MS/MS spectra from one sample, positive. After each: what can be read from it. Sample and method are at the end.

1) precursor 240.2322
+++ (30-100%): 69.0702 [C5H9+] / 83.0857 [C6H11+] / 198.2223 [C13H28N+ (loss of C2H2O)] / 240.2323 [C15H30NO+ (precursor)]
++ (5-30%): 55.0548 [C4H7+] / 57.0704 [C4H9+] / 60.0449 [C2H6NO+] / 85.1012 [C6H13+] / 97.1013 [C7H13+] / 111.1171 [C8H15+] / 125.1329 [C9H17+] / 158.9641 / 181.1953 [C13H25+ (loss of C2H5NO)] / 199.2259
What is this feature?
Composition C15H30NO+; not identified further. Observed at 433 s.

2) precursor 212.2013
+++ (30-100%): 60.0449 [C2H6NO+] / 83.0857 [C6H11+] / 97.1014 [C7H13+] / 170.1907 [C11H24N+ (loss of C2H2O)] / 212.2015 [C13H26NO+ (precursor)]
++ (5-30%): 55.0548 [C4H7+] / 57.0704 [C4H9+] / 69.0702 [C5H9+] / 111.1171 [C8H15+] / 153.1642 [C11H21+ (loss of C2H5NO)] / 171.1938
+ (0-5%): 84.0891 / 88.0760 [C4H10NO+] / 195.1318
What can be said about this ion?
Composition C13H26NO+; not identified further. Observed at 445 s.

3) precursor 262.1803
+++ (30-100%): 262.1804 [C16H24NO2+ (precursor)]
++ (5-30%): 57.0704 [C4H9+] / 58.0656 [C3H8N+] / 189.0916 [C12H13O2+ (loss of C4H11N)]
+ (0-5%): 161.0961 [C11H13O+] / 217.1592 [C15H21O+ (loss of CH3NO)] / 245.1538 [C16H21O2+ (loss of NH3)]
Identity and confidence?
Composition C16H24NO2+; not identified further. Observed at 442 s.

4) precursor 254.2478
+++ (30-100%): 69.0702 [C5H9+] / 212.2378 [C14H30N+ (loss of C2H2O)] / 254.2481 [C16H32NO+ (precursor)]
++ (5-30%): 55.0547 [C4H7+] / 57.0704 [C4H9+] / 60.0449 [C2H6NO+] / 71.0858 [C5H11+] / 83.0857 [C6H11+] / 85.1014 [C6H13+] / 97.1013 [C7H13+] / 111.1171 [C8H15+] / 125.1329 [C9H17+]
+ (0-5%): 118.9719 / 213.2413
What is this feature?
C16H32NO+; most likely C16H31NO as [M+H]+. No structure assigned. Observed at 445 s.

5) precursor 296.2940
+++ (30-100%): 69.0703 [C5H9+] / 83.0857 [C6H11+] / 97.1014 [C7H13+] / 296.2950 [C19H38NO+ (precursor)]
++ (5-30%): 55.0548 [C4H7+] / 57.0704 [C4H9+] / 60.0449 [C2H6NO+] / 71.0859 [C5H11+] / 85.1013 [C6H13+] / 111.1170 [C8H15+] / 125.1329 [C9H17+] / 254.2846 [C17H36N+ (loss of C2H2O)]
+ (0-5%): 97.0808 / 255.2875
Annotation?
Composition C19H38NO+; not identified further. Observed at 422 s.

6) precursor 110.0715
+++ (30-100%): 110.0715 [C5H8N3+ (precursor)]
++ (5-30%): 69.0451 [C3H5N2+ (loss of C2H3N)] / 70.0654 [C4H8N+ (loss of CN2)]
+ (0-5%): 70.0290 / 83.0605 [C4H7N2+ (loss of HCN)] / 93.0448 [C5H5N2+ (loss of NH3)]
Which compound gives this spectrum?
Composition C5H8N3+; not identified further. Observed at 439 s.

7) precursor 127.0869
+++ (30-100%): 59.0609 [C2H7N2+ (loss of C4H4O)] / 85.0762 [C4H9N2+ (loss of C2H2O)] / 127.0870 [C6H11N2O+ (precursor)]
++ (5-30%): 58.0656 [C3H8N+ (loss of C3H3NO)] / 68.0498 [C4H6N+ (loss of C2H5NO)] / 69.0339 [C4H5O+ (loss of C2H6N2)] / 85.0398 [C3H5N2O+ (loss of C3H6)] / 86.0602 [C4H8NO+ (loss of C2H3N)] / 99.0919 [C5H11N2+ (loss of CO)] / 109.0764 [C6H9N2+ (loss of H2O)]
+ (0-5%): 60.0449 [C2H6NO+ (loss of C4H5N)] / 81.0450 [C4H5N2+ (loss of C2H6O)] / 86.0966 / 110.0604 [C6H8NO+ (loss of NH3)]
What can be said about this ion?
Composition C6H11N2O+; not identified further. Observed at 449 s.

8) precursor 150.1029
+++ (30-100%): 150.1030 [C8H12N3+ (precursor)]
++ (5-30%): 109.0764 [C6H9N2+ (loss of C2H3N)] / 110.0604 / 110.0842 / 123.0921 [C7H11N2+ (loss of HCN)] / 133.0766 [C8H9N2+ (loss of NH3)] / 134.0718 [C7H8N3+ (loss of CH4)]
+ (0-5%): 68.0499 [C4H6N+ (loss of C4H6N2)] / 69.0451 [C3H5N2+ (loss of C5H7N)] / 83.0607 [C4H7N2+ (loss of C4H5N)] / 93.0449 [C5H5N2+ (loss of C3H7N)] / 110.0716 [C5H8N3+ (loss of C3H4)] / 134.0607 / 134.0802
Annotation?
Composition C8H12N3+; not identified further. Observed at 459 s.

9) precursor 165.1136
+++ (30-100%): 83.0606 [C4H7N2+ (loss of C4H6N2)] / 124.0874 [C6H10N3+ (loss of C2H3N)] / 125.0826 [C5H9N4+ (loss of C3H4)] / 165.1138 [C8H13N4+ (precursor)]
++ (5-30%): 59.0609 [C2H7N2+] / 107.0606 [C6H7N2+ (loss of C2H6N2)] / 123.0920 [C7H11N2+ (loss of CH2N2)] / 125.0714 / 148.0873 [C8H10N3+ (loss of NH3)] / 149.0713 / 149.0826 [C7H9N4+ (loss of CH4)]
What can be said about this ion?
Composition C8H13N4+; not identified further. Observed at 424 s.

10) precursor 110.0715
+++ (30-100%): 110.0715 [C5H8N3+ (precursor)]
++ (5-30%): 69.0451 [C3H5N2+ (loss of C2H3N)] / 70.0291 / 70.0655 [C4H8N+ (loss of CN2)] / 83.0605 [C4H7N2+ (loss of HCN)] / 93.0448 [C5H5N2+ (loss of NH3)]
+ (0-5%): 68.0498 [C4H6N+ (loss of CH2N2)] / 84.0445 / 88.0043 / 97.0097
What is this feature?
Composition C5H8N3+; not identified further. Observed at 407 s.

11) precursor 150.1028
+++ (30-100%): 150.1029 [C8H12N3+ (precursor)]
++ (5-30%): 109.0763 [C6H9N2+ (loss of C2H3N)] / 110.0603 / 110.0841 / 123.0920 [C7H11N2+ (loss of HCN)] / 133.0765 [C8H9N2+ (loss of NH3)] / 134.0717 [C7H8N3+ (loss of CH4)]
+ (0-5%): 68.0498 [C4H6N+ (loss of C4H6N2)] / 69.0451 [C3H5N2+ (loss of C5H7N)] / 82.0653 [C5H8N+ (loss of C3H4N2)] / 83.0605 [C4H7N2+ (loss of C4H5N)] / 93.0449 [C5H5N2+ (loss of C3H7N)] / 110.0716 [C5H8N3+ (loss of C3H4)] / 134.0798
Annotation?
Composition C8H12N3+; not identified further. Observed at 435 s.

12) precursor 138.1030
+++ (30-100%): 138.1031 [C7H12N3+ (precursor)]
++ (5-30%): 97.0762 [C5H9N2+ (loss of C2H3N)] / 121.0763 [C7H9N2+ (loss of NH3)]
+ (0-5%): 56.0500 [C3H6N+ (loss of C4H6N2)] / 57.0452 [C2H5N2+ (loss of C5H7N)] / 80.0497 [C5H6N+ (loss of C2H6N2)] / 96.0683 / 98.0602 / 98.0714 [C4H8N3+ (loss of C3H4)] / 98.0965 [C6H12N+ (loss of CN2)] / 111.0555 / 111.0920 [C6H11N2+ (loss of HCN)] / 121.0400 / 122.0605
What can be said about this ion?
Composition C7H12N3+; not identified further. Observed at 440 s.

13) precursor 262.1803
+++ (30-100%): 262.1803 [C16H24NO2+ (precursor)]
++ (5-30%): 57.0703 [C4H9+] / 58.0656 [C3H8N+] / 189.0913 [C12H13O2+ (loss of C4H11N)]
+ (0-5%): 206.1184 [C12H16NO2+ (loss of C4H8)] / 245.1535 [C16H21O2+ (loss of NH3)]
Best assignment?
Composition C16H24NO2+; not identified further. Observed at 421 s.

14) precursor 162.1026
+++ (30-100%): 162.1027 [C9H12N3+ (precursor)]
++ (5-30%): 122.0716 [C6H8N3+ (loss of C3H4)] / 123.0793 [C6H9N3+•]
+ (0-5%): 81.0448 [C4H5N2+ (loss of C5H7N)] / 94.0654 [C6H8N+ (loss of C3H4N2)] / 105.0337 / 109.0762 [C6H9N2+ (loss of C3H3N)] / 121.0764 [C7H9N2+ (loss of C2H3N)] / 122.0840 [C7H10N2+•] / 135.0920 [C8H11N2+ (loss of HCN)] / 136.0873 [C7H10N3+ (loss of C2H2)] / 140.0823 / 145.0765 [C9H9N2+ (loss of NH3)] / 146.0719 [C8H8N3+ (loss of CH4)]
Annotation?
Composition C9H12N3+; not identified further. Observed at 425 s.

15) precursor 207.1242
+++ (30-100%): 124.0873 [C6H10N3+ (loss of C4H5NO)] / 148.0873 [C8H10N3+ (loss of C2H5NO)] / 149.0712 [C8H9N2O+ (loss of C2H6N2)] / 165.1137 [C8H13N4+ (loss of C2H2O)] / 166.0980 [C8H12N3O+ (loss of C2H3N)] / 190.0979 [C10H12N3O+ (loss of NH3)] / 207.1244 [C10H15N4O+ (precursor)]
++ (5-30%): 59.0608 [C2H7N2+] / 83.0606 [C4H7N2+] / 115.9643 / 149.0825 [C7H9N4+ (loss of C3H6O)] / 149.1076 [C9H13N2+ (loss of CH2N2O)] / 167.0931 [C7H11N4O+ (loss of C3H4)] / 191.0930 [C9H11N4O+ (loss of CH4)]
Identity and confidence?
Composition C10H15N4O+; not identified further. Observed at 417 s.

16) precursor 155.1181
+++ (30-100%): 58.0657 [C3H8N+ (loss of C5H7NO)] / 59.0609 [C2H7N2+ (loss of C6H8O)] / 72.0811 [C4H10N+ (loss of C4H5NO)] / 96.0808 [C6H10N+ (loss of C2H5NO)] / 97.0649 [C6H9O+ (loss of C2H6N2)] / 109.0763 [C6H9N2+ (loss of C2H6O)] / 113.1075 [C6H13N2+ (loss of C2H2O)] / 114.0915 [C6H12NO+ (loss of C2H3N)] / 155.1181 [C8H15N2O+ (precursor)]
++ (5-30%): 55.0547 [C4H7+] / 56.0500 [C3H6N+ (loss of C5H9NO)] / 113.0711 [C5H9N2O+ (loss of C3H6)] / 113.0824 / 114.0665
Best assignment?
Composition C8H15N2O+; not identified further. Observed at 433 s.

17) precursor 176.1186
+++ (30-100%): 176.1186 [C10H14N3+ (precursor)]
++ (5-30%): 119.0494 / 134.0715 [C7H8N3+ (loss of C3H6)] / 135.0922 [C8H11N2+ (loss of C2H3N)] / 136.0876 [C7H10N3+ (loss of C3H4)] / 136.1000 [C8H12N2+•] / 137.0952 [C7H11N3+•] / 159.0666 / 159.0918 [C10H11N2+ (loss of NH3)]
+ (0-5%): 107.9669 / 135.0669 / 149.1077 [C9H13N2+ (loss of HCN)] / 160.0505 / 160.0868 [C9H10N3+ (loss of CH4)]
Best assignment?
Composition C10H14N3+; not identified further. Observed at 411 s.

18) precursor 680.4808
+++ (30-100%): 57.0704 [C4H9+] / 327.0782 [C18H16O4P+] / 383.1410 [C22H24O4P+] / 439.2032 [C26H32O4P+] / 495.2657 [C30H40O4P+] / 551.3303 [C34H48O4P+] / 607.3908 [C38H56O4P+ (loss of C4H11N)]
++ (5-30%): 266.2838 [C18H36N+] / 384.1445 / 440.2085 / 496.2701 / 552.3345 / 663.4567 [C42H64O4P+ (loss of NH3)] / 664.4617
Which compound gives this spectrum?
[M+NH4]+ of C42H63O4P: Tris(2,4-di-tert-butylphenyl)phosphate, CC(C)(C)c1ccc(OP(=O)(Oc2ccc(C(C)(C)C)cc2C(C)(C)C)Oc2ccc(C(C)(C)C)cc2C(C)(C)C)c(C(C)(C)C)c1, or an isomer much like it. Observed at 452 s.
Chance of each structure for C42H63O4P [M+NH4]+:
0.42 Tris(2,4-di-tert-butylphenyl)phosphate, CC(C)(C)c1ccc(OP(=O)(Oc2ccc(C(C)(C)C)cc2C(C)(C)C)Oc2ccc(C(C)(C)C)cc2C(C)(C)C)c(C(C)(C)C)c1
0.58 other

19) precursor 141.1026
+++ (30-100%): 59.0609 [C2H7N2+ (loss of C5H6O)] / 99.0918 [C5H11N2+ (loss of C2H2O)] / 141.1028 [C7H13N2O+ (precursor)]
++ (5-30%): 55.0547 [C4H7+ (loss of C3H6N2O)] / 58.0656 [C3H8N+ (loss of C4H5NO)] / 60.0449 [C2H6NO+ (loss of C5H7N)] / 82.0653 [C5H8N+ (loss of C2H5NO)] / 83.0494 [C5H7O+ (loss of C2H6N2)] / 83.0858 [C6H11+ (loss of CH2N2O)] / 100.0758 [C5H10NO+ (loss of C2H3N)] / 100.1122 / 101.0711 [C4H9N2O+ (loss of C3H4)] / 118.9676 / 124.0760 [C7H10NO+ (loss of NH3)]
Which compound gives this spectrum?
Composition C7H13N2O+; not identified further. Observed at 415 s.

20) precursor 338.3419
+++ (30-100%): 57.0704 [C4H9+] / 69.0702 [C5H9+] / 71.0858 [C5H11+] / 81.0701 [C6H9+] / 83.0857 [C6H11+] / 95.0856 [C7H11+] / 97.1013 [C7H13+] / 109.1014 [C8H13+] / 111.1170 [C8H15+] / 121.1015 [C9H13+] / 135.1172 [C10H15+] / 303.3048 [C22H39+ (loss of H2O + NH3)] / 321.3153 [C22H41O+ (loss of NH3)] / 338.3419 [C22H44NO+ (precursor)]
What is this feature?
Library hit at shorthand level: FA 22:1 amide | C22H43NO | [M+H]+. Observed at 369 s.

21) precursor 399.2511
+++ (30-100%): 55.0548 [C4H7+] / 57.0704 [C4H9+ (*CCCC)] / 83.0857 [C6H11+] / 101.0962 [C6H13O+ (*CCOCCCC)] / 199.0737 [C6H16O5P+] / 299.1621 [C12H28O6P+ (*OP(=O)(OCCOCCCC)OCCOCCCC)]
++ (5-30%): 73.0287 [C3H5O2+] / 98.9843 [H4O4P+] / 103.0694 / 143.0107 [C2H8O5P+] / 200.0776 / 335.3274
+ (0-5%): 59.0496 [C3H7O+] / 301.1093
Identity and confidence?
Best structure, with high confidence: Tri(butoxyethyl)phosphate, CCCCOCCOP(=O)(OCCOCCCC)OCCOCCCC (C18H39O7P, [M+H]+). Likely class: Organic phosphoric acids and derivatives. Observed at 362 s.
Chance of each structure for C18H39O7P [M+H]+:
0.97 Tri(butoxyethyl)phosphate, CCCCOCCOP(=O)(OCCOCCCC)OCCOCCCC
0.03 other

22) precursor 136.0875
+++ (30-100%): 109.0762 [C6H9N2+ (loss of HCN)] / 136.0875 [C7H10N3+ (precursor)]
++ (5-30%): 95.0606 [C5H7N2+ (loss of C2H3N)] / 96.0683 / 119.0607 [C7H7N2+ (loss of NH3)]
+ (0-5%): 96.0557 [C4H6N3+ (loss of C3H4)]
Which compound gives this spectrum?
Composition C7H10N3+; not identified further. Observed at 393 s.

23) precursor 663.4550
+++ (30-100%): 57.0704 / 327.0782 [C18H16O4P+] / 383.1408 [C22H24O4P+] / 439.2035 [C26H32O4P+] / 495.2661 [C30H40O4P+] / 496.2695 / 551.3306 [C34H48O4P+]
++ (5-30%): 147.1171 / 328.0817 / 384.1444 / 440.2068 / 552.3342 / 607.3919 [C38H56O4P+ (loss of C4H8)] / 608.3964
Which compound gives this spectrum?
[M+H]+ of C42H63O4P. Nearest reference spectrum Tris(2,4-di-tert-butylphenyl)phosphate, CC(C)(C)c1ccc(OP(=O)(Oc2ccc(C(C)(C)C)cc2C(C)(C)C)Oc2ccc(C(C)(C)C)cc2C(C)(C)C)c(C(C)(C)C)c1; the fit is partial, so an isomer is as likely. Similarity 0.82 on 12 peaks. May be an in-source fragment of scan 18. Observed at 454 s.

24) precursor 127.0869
+++ (30-100%): 59.0609 [C2H7N2+ (loss of C4H4O)] / 69.0338 [C4H5O+ (loss of C2H6N2)] / 85.0761 [C4H9N2+ (loss of C2H2O)] / 127.0870 [C6H11N2O+ (precursor)]
++ (5-30%): 58.0656 [C3H8N+ (loss of C3H3NO)] / 81.0450 [C4H5N2+ (loss of C2H6O)] / 82.0653 [C5H8N+ (loss of CH3NO)] / 85.0398 [C3H5N2O+ (loss of C3H6)] / 86.0350 / 86.0601 [C4H8NO+ (loss of C2H3N)] / 86.0796 / 99.0918 [C5H11N2+ (loss of CO)] / 109.0763 [C6H9N2+ (loss of H2O)] / 110.0603 [C6H8NO+ (loss of NH3)]
What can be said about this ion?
Composition C6H11N2O+; not identified further. Observed at 405 s.

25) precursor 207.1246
+++ (30-100%): 149.0712 [C8H9N2O+ (loss of C2H6N2)] / 165.1138 [C8H13N4+ (loss of C2H2O)] / 166.0977 [C8H12N3O+ (loss of C2H3N)] / 190.0983 [C10H12N3O+ (loss of NH3)] / 207.1243 [C10H15N4O+ (precursor)]
++ (5-30%): 73.0652 [C4H9O+] / 124.0873 [C6H10N3+ (loss of C4H5NO)] / 125.0827 [C5H9N4+ (loss of C5H6O)] / 148.0873 [C8H10N3+ (loss of C2H5NO)] / 149.1078 [C9H13N2+ (loss of CH2N2O)] / 166.1091 / 166.1342 / 167.0933 [C7H11N4O+ (loss of C3H4)] / 191.0932 [C9H11N4O+ (loss of CH4)]
Which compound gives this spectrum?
Composition C10H15N4O+; not identified further. Observed at 453 s.

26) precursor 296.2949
+++ (30-100%): 69.0702 [C5H9+] / 83.0857 [C6H11+] / 97.1013 [C7H13+] / 254.2844 [C17H36N+ (loss of C2H2O)] / 296.2949 [C19H38NO+ (precursor)]
++ (5-30%): 55.0547 [C4H7+] / 57.0704 [C4H9+] / 60.0448 [C2H6NO+] / 71.0858 [C5H11+] / 85.1012 [C6H13+] / 111.1170 [C8H15+] / 125.1327 [C9H17+] / 255.2878
+ (0-5%): 90.9766
What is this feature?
Composition C19H38NO+; not identified further. Observed at 454 s.

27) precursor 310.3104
+++ (30-100%): 268.3008 [C18H38N+ (loss of C2H2O)] / 310.3107 [C20H40NO+ (precursor)]
++ (5-30%): 55.0548 [C4H7+] / 57.0704 [C4H9+] / 60.0449 [C2H6NO+] / 69.0703 [C5H9+] / 71.0858 [C5H11+] / 83.0857 [C6H11+] / 85.1013 [C6H13+] / 97.1013 [C7H13+] / 107.9669 / 111.1170 [C8H15+] / 270.3162
+ (0-5%): 90.9768
What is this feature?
Composition C20H40NO+; not identified further. May be an in-source fragment. Observed at 431 s.

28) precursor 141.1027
+++ (30-100%): 59.0609 [C2H7N2+ (loss of C5H6O)] / 99.0918 [C5H11N2+ (loss of C2H2O)] / 141.1027 [C7H13N2O+ (precursor)]
++ (5-30%): 55.0547 [C4H7+ (loss of C3H6N2O)] / 58.0656 [C3H8N+ (loss of C4H5NO)] / 60.0449 [C2H6NO+ (loss of C5H7N)] / 82.0654 [C5H8N+ (loss of C2H5NO)] / 83.0494 [C5H7O+ (loss of C2H6N2)] / 83.0857 [C6H11+ (loss of CH2N2O)] / 99.0554 [C4H7N2O+ (loss of C3H6)] / 100.0759 [C5H10NO+ (loss of C2H3N)] / 100.0951 / 100.1123 / 101.0712 [C4H9N2O+ (loss of C3H4)]
Identity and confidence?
Composition C7H13N2O+; not identified further. Observed at 448 s.

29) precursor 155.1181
+++ (30-100%): 58.0656 [C3H8N+ (loss of C5H7NO)] / 59.0609 [C2H7N2+ (loss of C6H8O)] / 72.0811 [C4H10N+ (loss of C4H5NO)] / 96.0809 [C6H10N+ (loss of C2H5NO)] / 109.0764 [C6H9N2+ (loss of C2H6O)] / 113.0712 [C5H9N2O+ (loss of C3H6)] / 113.1076 [C6H13N2+ (loss of C2H2O)] / 114.0918 [C6H12NO+ (loss of C2H3N)] / 155.1183 [C8H15N2O+ (precursor)]
++ (5-30%): 69.0702 [C5H9+ (loss of C3H6N2O)] / 97.0651 [C6H9O+ (loss of C2H6N2)] / 97.0763 [C5H9N2+ (loss of C3H6O)] / 98.0602 [C5H8NO+ (loss of C3H7N)] / 114.0667
Identity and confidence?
Composition C8H15N2O+; not identified further. Observed at 456 s.

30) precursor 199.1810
+++ (30-100%): 74.0967 [C4H12N+] / 100.0758 [C5H10NO+ (loss of C6H13N)] / 199.1811 [C11H23N2O+ (precursor)]
++ (5-30%): 90.9767 / 158.1543 [C9H20NO+ (loss of C2H3N)]
What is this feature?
C11H23N2O+; most likely C11H22N2O as [M+H]+. No structure assigned. Observed at 387 s.
Chance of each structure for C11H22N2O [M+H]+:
0.20 3-cyclohexyl-1,1-diethylurea, CCN(CC)C(=O)NC1CCCCC1
0.80 other

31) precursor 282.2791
+++ (30-100%): 83.0857 [C6H11+] / 97.1012 [C7H13+] / 240.2685 [C16H34N+ (loss of C2H2O)] / 282.2793 [C18H36NO+ (precursor)]
++ (5-30%): 55.0548 [C4H7+] / 57.0704 [C4H9+] / 60.0449 [C2H6NO+] / 69.0702 [C5H9+] / 81.0702 [C6H9+] / 95.9019 / 111.1174 [C8H15+] / 125.1328 [C9H17+] / 153.1261 / 238.7544
Best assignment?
Composition C18H36NO+; not identified further. May be an in-source fragment. Observed at 396 s.

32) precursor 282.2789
+++ (30-100%): 282.2794 [C18H36NO+ (precursor)]
++ (5-30%): 55.0548 [C4H7+] / 57.0704 [C4H9+] / 60.0449 [C2H6NO+] / 69.0702 [C5H9+] / 71.0859 [C5H11+] / 83.0857 [C6H11+] / 85.1013 [C6H13+] / 97.1013 [C7H13+] / 111.1170 [C8H15+] / 240.2689 [C16H34N+ (loss of C2H2O)] / 241.2719
+ (0-5%): 125.1327 [C9H17+] / 139.1487 [C10H19+]
What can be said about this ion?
Composition C18H36NO+; not identified further. May be an in-source fragment. Observed at 430 s.

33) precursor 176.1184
+++ (30-100%): 176.1186 [C10H14N3+ (precursor)]
++ (5-30%): 107.9669 / 134.0715 [C7H8N3+ (loss of C3H6)] / 135.0922 [C8H11N2+ (loss of C2H3N)] / 136.0875 [C7H10N3+ (loss of C3H4)] / 136.1001 [C8H12N2+•] / 137.0952 [C7H11N3+•] / 159.0665 / 159.0919 [C10H11N2+ (loss of NH3)]
+ (0-5%): 95.0604 [C5H7N2+ (loss of C5H7N)] / 118.0654 [C8H8N+ (loss of C2H6N2)] / 135.0672 / 149.1077 [C9H13N2+ (loss of HCN)] / 160.0868 [C9H10N3+ (loss of CH4)]
Identity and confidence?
Composition C10H14N3+; not identified further. Observed at 444 s.

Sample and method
Organism: Mus musculus
Mass spectrometer: Q Exactive
Time: 10 weeks
Material: blood plasma
Study: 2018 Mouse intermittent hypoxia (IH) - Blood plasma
Keywords: intermittent hypoxia, Blood plasma
